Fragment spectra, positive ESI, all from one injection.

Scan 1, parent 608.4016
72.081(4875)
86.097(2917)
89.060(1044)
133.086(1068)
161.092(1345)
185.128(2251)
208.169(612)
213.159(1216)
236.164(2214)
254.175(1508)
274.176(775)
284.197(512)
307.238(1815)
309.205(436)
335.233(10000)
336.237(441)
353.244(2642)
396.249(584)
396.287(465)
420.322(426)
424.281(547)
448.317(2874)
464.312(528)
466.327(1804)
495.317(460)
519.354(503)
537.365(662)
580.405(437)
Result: Likely formula C31H53N5O7 ([M+H]+, ion C31H54N5O7+). Confidence 0.99. Retention 2492 s.
Assigned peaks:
537.365 = C28H49N4O6+ (C3H5NO lost)
519.354 = C28H47N4O5+ (C3H7NO2 lost)
466.327 = C25H44N3O5+ (C6H10N2O2 lost)
464.312 = C25H42N3O5+ (C6H12N2O2 lost)
448.317 = C25H42N3O4+ (C6H12N2O3 lost)
424.281 = C22H38N3O5+ (C9H16N2O2 lost)
420.322 = C24H42N3O3+ (C7H12N2O4 lost)
396.287 = C21H38N3O4+
396.249 = C20H34N3O5+
353.244 = C19H33N2O4+
335.233 = C19H31N2O3+
307.238 = C18H31N2O2+
254.175 = C12H22N4O2+•
236.164 = C14H22NO2+
213.159 = C11H21N2O2+
185.128 = C9H17N2O2+
161.092 = C6H13N2O3+
86.097 = C5H12N+
72.081 = C4H10N+

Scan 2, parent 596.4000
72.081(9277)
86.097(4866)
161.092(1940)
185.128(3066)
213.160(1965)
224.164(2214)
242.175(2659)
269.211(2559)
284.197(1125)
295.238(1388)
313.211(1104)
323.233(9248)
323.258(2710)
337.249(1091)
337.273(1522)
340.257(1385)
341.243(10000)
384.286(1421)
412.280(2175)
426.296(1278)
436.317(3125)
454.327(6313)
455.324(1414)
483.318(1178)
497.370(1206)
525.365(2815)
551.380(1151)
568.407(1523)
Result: Likely formula C30H53N5O7 ([M+H]+, ion C30H54N5O7+). Confidence 0.99. Retention 2494 s.
Assigned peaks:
568.407 = C29H54N5O6+ (CO lost)
551.380 = C29H51N4O6+ (CH3NO lost)
525.365 = C27H49N4O6+ (C3H5NO lost)
497.370 = C26H49N4O5+ (C4H5NO2 lost)
483.318 = C24H43N4O6+ (C6H11NO lost)
455.324 = C23H43N4O5+ (C7H11NO2 lost)
454.327 = C24H44N3O5+ (C6H10N2O2 lost)
436.317 = C24H42N3O4+ (C6H12N2O3 lost)
426.296 = C22H40N3O5+ (C8H14N2O2 lost)
412.280 = C21H38N3O5+ (C9H16N2O2 lost)
384.286 = C20H38N3O4+
340.257 = C13H34N5O5+
337.249 = C19H33N2O3+
323.258 = C18H33N3O2+•
313.211 = C14H27N5O3+•
295.238 = C17H31N2O2+
284.197 = C14H26N3O3+
269.211 = C16H29O3+
242.175 = C13H24NO3+
224.164 = C13H22NO2+
213.160 = C11H21N2O2+
185.128 = C9H17N2O2+
161.092 = C6H13N2O3+
86.097 = C5H12N+
72.081 = C4H10N+

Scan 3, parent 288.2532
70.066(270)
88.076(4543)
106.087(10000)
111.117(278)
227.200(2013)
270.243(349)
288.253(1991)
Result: Putatively Lauryl diethanolamide (C16H33NO3, [M+H]+): CCCCCCCCCCCC(=O)N(CCO)CCO Branching and double-bond position are not determined by this spectrum. Retention 2498 s.
Assigned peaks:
288.253 = precursor
270.243 = C16H32NO2+ (H2O lost)
227.200 = C14H27O2+ (C2H7NO lost)
106.087 = C4H12NO2+ (C12H22O lost)
88.076 = C4H10NO+
70.066 = C4H8N+

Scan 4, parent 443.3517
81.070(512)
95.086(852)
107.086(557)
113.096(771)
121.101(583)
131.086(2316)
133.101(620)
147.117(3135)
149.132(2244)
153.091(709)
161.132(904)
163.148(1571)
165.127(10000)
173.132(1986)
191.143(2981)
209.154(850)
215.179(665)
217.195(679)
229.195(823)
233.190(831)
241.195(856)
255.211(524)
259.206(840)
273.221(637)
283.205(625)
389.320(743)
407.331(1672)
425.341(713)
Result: Ion formula C29H47O3+; adduct and structure open. Confidence 1.00. Retention 2505 s.
Assigned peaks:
425.341 = C29H45O2+ (H2O lost)
407.331 = C29H43O+ (2 H2O lost)
283.205 = C20H27O+ (C9H20O2 lost)
259.206 = C18H27O+ (C11H20O2 lost)
255.211 = C19H27+ (C10H20O3 lost)
241.195 = C18H25+
233.190 = C16H25O+
229.195 = C17H25+
217.195 = C16H25+
215.179 = C16H23+
209.154 = C13H21O2+
191.143 = C13H19O+
173.132 = C13H17+
165.127 = C11H17O+
163.148 = C12H19+
161.132 = C12H17+
153.091 = C9H13O2+
149.132 = C11H17+
147.117 = C11H15+
133.101 = C10H13+
131.086 = C10H11+
121.101 = C9H13+
113.096 = C7H13O+
107.086 = C8H11+
95.086 = C7H11+
81.070 = C6H9+

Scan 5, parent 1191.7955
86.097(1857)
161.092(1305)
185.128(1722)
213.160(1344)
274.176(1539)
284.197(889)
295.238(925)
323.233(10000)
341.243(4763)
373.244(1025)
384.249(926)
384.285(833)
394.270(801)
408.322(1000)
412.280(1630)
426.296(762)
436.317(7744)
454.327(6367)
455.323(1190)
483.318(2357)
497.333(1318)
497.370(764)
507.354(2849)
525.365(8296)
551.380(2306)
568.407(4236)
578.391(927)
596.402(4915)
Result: Ion formula C60H107N10O14+; adduct and structure open. Confidence 0.98. Retention 2527 s.
Structure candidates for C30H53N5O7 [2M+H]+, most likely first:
CCCCCCCCC1CC(=O)NCC(=O)NC(C(C)C)C(=O)NC(CC(C)C)C(=O)NC(C)C(=O)NC(C)C(=O)O1 (in silico) 12%
emericellamide D, CCCCCCC(C)C1CC(=O)NCC(=O)NC(C(C)C)C(=O)NC(CC(C)C)C(=O)NC(C)C(=O)NC(C)C(=O)O1 11%
emericellamide C, CCCCCCCC1OC(=O)C(C)NC(=O)C(C)NC(=O)C(CC(C)C)NC(=O)C(C(C)C)NC(=O)CNC(=O)C1C 4%
not listed 73%
Assigned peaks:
295.238 = C17H31N2O2+
274.176 = C12H24N3O4+
213.160 = C11H21N2O2+
185.128 = C9H17N2O2+
161.092 = C6H13N2O3+
86.097 = C5H12N+

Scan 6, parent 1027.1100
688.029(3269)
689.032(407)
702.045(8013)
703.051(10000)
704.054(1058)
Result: Not annotated. Retention 2530 s.

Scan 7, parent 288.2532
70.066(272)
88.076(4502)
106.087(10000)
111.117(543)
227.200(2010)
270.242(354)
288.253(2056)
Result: [M+H]+ of Lauryl diethanolamide (C16H33NO3); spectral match. CCCCCCCCCCCC(=O)N(CCO)CCO Branching and double-bond position are not determined by this spectrum. Retention 2531 s.
Assigned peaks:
288.253 = precursor
227.200 = C14H27O2+ (C2H7NO lost)
106.087 = C4H12NO2+ (C12H22O lost)
88.076 = C4H10NO+
70.066 = C4H8N+

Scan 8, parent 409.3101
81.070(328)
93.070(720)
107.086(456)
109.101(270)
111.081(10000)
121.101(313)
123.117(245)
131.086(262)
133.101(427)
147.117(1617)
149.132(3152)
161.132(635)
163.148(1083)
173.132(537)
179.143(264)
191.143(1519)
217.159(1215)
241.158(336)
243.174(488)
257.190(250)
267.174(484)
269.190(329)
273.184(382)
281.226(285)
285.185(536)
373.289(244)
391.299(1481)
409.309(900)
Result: Ion formula C28H41O2+; adduct and structure open. Confidence 0.99. Retention 2533 s.
Assigned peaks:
409.309 = precursor
391.299 = C28H39O+ (H2O lost)
285.185 = C19H25O2+ (C9H16 lost)
267.174 = C19H23O+ (C9H18O lost)
243.174 = C17H23O+ (C11H18O lost)
217.159 = C15H21O+ (C13H20O lost)
191.143 = C13H19O+
173.132 = C13H17+
163.148 = C12H19+
161.132 = C12H17+
149.132 = C11H17+
147.117 = C11H15+
133.101 = C10H13+
111.081 = C7H11O+
107.086 = C8H11+
93.070 = C7H9+

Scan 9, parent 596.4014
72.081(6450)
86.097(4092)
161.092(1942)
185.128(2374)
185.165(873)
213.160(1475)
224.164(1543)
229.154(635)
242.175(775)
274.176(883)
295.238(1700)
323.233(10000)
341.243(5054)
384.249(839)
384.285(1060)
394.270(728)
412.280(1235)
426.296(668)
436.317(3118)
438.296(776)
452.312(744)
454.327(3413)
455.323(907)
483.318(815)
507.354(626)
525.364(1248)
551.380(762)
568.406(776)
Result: Likely formula C30H53N5O7 ([M+H]+, ion C30H54N5O7+). Confidence 1.00. Retention 2542 s.
Assigned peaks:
568.406 = C29H54N5O6+ (CO lost)
551.380 = C29H51N4O6+ (CH3NO lost)
525.364 = C27H49N4O6+ (C3H5NO lost)
507.354 = C27H47N4O5+ (C3H7NO2 lost)
483.318 = C24H43N4O6+ (C6H11NO lost)
455.323 = C23H43N4O5+ (C7H11NO2 lost)
454.327 = C24H44N3O5+ (C6H10N2O2 lost)
452.312 = C24H42N3O5+ (C6H12N2O2 lost)
438.296 = C23H40N3O5+ (C7H14N2O2 lost)
436.317 = C24H42N3O4+ (C6H12N2O3 lost)
426.296 = C22H40N3O5+ (C8H14N2O2 lost)
412.280 = C21H38N3O5+ (C9H16N2O2 lost)
394.270 = C21H36N3O4+
384.249 = C19H34N3O5+
295.238 = C15H29N5O+•
274.176 = C12H24N3O4+
242.175 = C13H24NO3+
224.164 = C13H22NO2+
213.160 = C11H21N2O2+
185.165 = C10H21N2O+
185.128 = C9H17N2O2+
161.092 = C6H13N2O3+
86.097 = C5H12N+
72.081 = C4H10N+

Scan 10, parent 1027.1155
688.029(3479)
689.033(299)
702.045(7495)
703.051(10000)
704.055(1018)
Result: Unassigned. Retention 2546 s.

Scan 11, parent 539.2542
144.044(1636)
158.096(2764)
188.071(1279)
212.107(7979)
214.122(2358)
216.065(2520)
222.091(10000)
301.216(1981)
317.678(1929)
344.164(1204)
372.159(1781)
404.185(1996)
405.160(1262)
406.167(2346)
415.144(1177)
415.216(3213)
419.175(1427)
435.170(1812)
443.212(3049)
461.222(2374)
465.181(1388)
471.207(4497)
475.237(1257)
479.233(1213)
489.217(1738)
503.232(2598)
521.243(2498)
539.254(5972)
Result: Likely formula C33H34N2O5 ([M+H]+, ion C33H35N2O5+). Confidence 0.94. Retention 2552 s.
Assigned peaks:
539.254 = precursor
521.243 = C33H33N2O4+ (H2O lost)
489.217 = C32H29N2O3+ (CH6O2 lost)
479.233 = C31H31N2O3+ (C2H4O2 lost)
475.237 = C29H33NO5+•
471.207 = C32H27N2O2+ (CH8O3 lost)
465.181 = C29H25N2O4+ (C4H10O lost)
461.222 = C28H31NO5+•
443.212 = C31H27N2O+ (C2H8O4 lost)
435.170 = C28H23N2O3+ (C5H12O2 lost)
419.175 = C28H23N2O2+ (C5H12O3 lost)
415.216 = C27H29NO3+•
415.144 = C25H21NO5+•
406.167 = C24H24NO5+ (C9H11N lost)
405.160 = C27H21N2O2+ (C6H14O3 lost)
372.159 = C24H22NO3+ (C9H13NO2 lost)
344.164 = C23H22NO2+ (C10H13NO3 lost)
222.091 = C15H12NO+
216.065 = C12H10NO3+
214.122 = C14H16NO+
212.107 = C14H14NO+
188.071 = C11H10NO2+
158.096 = C11H12N+
144.044 = C9H6NO+

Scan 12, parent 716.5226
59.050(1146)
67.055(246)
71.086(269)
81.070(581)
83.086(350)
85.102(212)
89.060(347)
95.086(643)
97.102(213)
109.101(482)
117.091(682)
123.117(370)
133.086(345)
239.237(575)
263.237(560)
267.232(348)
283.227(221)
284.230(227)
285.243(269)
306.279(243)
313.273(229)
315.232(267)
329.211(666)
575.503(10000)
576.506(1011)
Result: phosphatidylethanolamine; PE 34:2; C39H74NO8P; [M+H]+. Sum composition; the individual chains are not resolved. Retention 2553 s.
Assigned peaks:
575.503 = C37H67O4+ (C2H8NO4P lost)
263.237 = C18H31O+
239.237 = C16H31O+
117.091 = C6H13O2+
109.101 = C8H13+
95.086 = C7H11+
81.070 = C6H9+
59.050 = C3H7O+

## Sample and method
Sample origin: Aspergillus nidulans
Acquired on: Q Exactive
Preparation in this study: Organic solvent extracts of fungal cultures analysed by LC-MS/MS on a Q Exactive.
Genotype: wild type
Extract: organic solvent extract
Strain: FGSC A4
Data set: Effect of HDAC inhibition on metabolome of Aspergillus nidulans and discovery of many aspercryptins
Repository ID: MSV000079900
